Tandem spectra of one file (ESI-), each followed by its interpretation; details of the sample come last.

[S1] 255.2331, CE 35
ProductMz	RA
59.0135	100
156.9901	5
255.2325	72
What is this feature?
Likely formula C16H32O2 ([M-H]-, ion C16H31O2-). Likely class: Fatty Acyls. It comes off at 1003 s.
Candidates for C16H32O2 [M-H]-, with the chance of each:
  Palmitic acid, CCCCCCCCCCCCCCCC(=O)O 0.30
  Tetradecyl acetate, CCCCCCCCCCCCCCOC(C)=O 0.07
  something else 0.63
Annotated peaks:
  m/z 59.0135 C2H3O2-
  m/z 255.2325 C16H31O2- (precursor)

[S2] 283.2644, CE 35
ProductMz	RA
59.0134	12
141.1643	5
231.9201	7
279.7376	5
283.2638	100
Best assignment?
The ion is C18H35O2-. It comes off at 1009 s.
Candidates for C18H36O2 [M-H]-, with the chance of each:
  Palmityl acetate, CCCCCCCCCCCCCCCCOC(C)=O 0.25
  something else 0.75
Annotated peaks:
  m/z 59.0134 C2H3O2-
  m/z 141.1643 C10H21-
  m/z 283.2638 C18H35O2- (precursor)

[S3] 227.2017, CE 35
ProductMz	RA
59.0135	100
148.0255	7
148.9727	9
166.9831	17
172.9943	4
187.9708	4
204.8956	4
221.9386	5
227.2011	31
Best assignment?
Likely formula C14H28O2 ([M-H]-, ion C14H27O2-). Likely class: Fatty Acyls. It comes off at 999 s.
Candidates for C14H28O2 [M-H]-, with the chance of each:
  Dodecyl acetate, CCCCCCCCCCCCOC(C)=O 0.11
  Myristic acid, CCCCCCCCCCCCCC(=O)O 0.10
  something else 0.79
Annotated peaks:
  m/z 59.0135 C2H3O2-
  m/z 227.2011 C14H27O2- (precursor)

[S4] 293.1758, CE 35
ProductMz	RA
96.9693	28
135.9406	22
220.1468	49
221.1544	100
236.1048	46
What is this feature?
The ion is C17H25O4-. It comes off at 1018 s.
Annotated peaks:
  m/z 220.1468 C14H20O2-•
  m/z 221.1544 C14H21O2- loss of C3H4O2
  m/z 236.1048 C13H16O4-•

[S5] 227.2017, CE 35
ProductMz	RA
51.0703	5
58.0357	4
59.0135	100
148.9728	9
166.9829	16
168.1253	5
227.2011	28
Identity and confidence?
Likely formula C14H28O2 ([M-H]-, ion C14H27O2-). Likely class: Fatty Acyls. It comes off at 1019 s.
Candidates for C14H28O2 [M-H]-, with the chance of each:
  Dodecyl acetate, CCCCCCCCCCCCOC(C)=O 0.11
  Myristic acid, CCCCCCCCCCCCCC(=O)O 0.10
  something else 0.79
Annotated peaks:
  m/z 59.0135 C2H3O2-
  m/z 227.2011 C14H27O2- (precursor)

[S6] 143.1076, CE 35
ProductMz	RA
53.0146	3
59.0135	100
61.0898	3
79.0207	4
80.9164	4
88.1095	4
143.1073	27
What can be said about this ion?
Likely formula C8H16O2 ([M-H]-, ion C8H15O2-). It comes off at 1001 s.
Candidates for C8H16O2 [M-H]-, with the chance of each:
  Hexyl acetate, CCCCCCOC(C)=O 0.25
  something else 0.75
Annotated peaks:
  m/z 59.0135 C2H3O2- loss of C6H12
  m/z 143.1073 C8H15O2- (precursor)

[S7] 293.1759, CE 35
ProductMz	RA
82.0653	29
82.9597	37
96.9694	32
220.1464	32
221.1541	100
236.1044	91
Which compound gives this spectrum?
The ion is C17H25O4-. It comes off at 1012 s.
Annotated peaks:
  m/z 220.1464 C14H20O2-•
  m/z 221.1541 C14H21O2- loss of C3H4O2
  m/z 236.1044 C13H16O4-•

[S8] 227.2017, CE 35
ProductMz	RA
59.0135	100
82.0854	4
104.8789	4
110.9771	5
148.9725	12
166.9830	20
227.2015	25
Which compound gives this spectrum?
Likely formula C14H28O2 ([M-H]-, ion C14H27O2-). Likely class: Fatty Acyls. It comes off at 1004 s.
Candidates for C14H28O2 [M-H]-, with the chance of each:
  Dodecyl acetate, CCCCCCCCCCCCOC(C)=O 0.11
  Myristic acid, CCCCCCCCCCCCCC(=O)O 0.10
  something else 0.79
Annotated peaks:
  m/z 59.0135 C2H3O2-
  m/z 227.2015 C14H27O2- (precursor)

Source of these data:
Sample origin: Vibrio cholerae
MS platform: Thermo Fusion Orbitrap
Method: hilic neg
Material: bacterial cells
Strain: N16961 background
Sample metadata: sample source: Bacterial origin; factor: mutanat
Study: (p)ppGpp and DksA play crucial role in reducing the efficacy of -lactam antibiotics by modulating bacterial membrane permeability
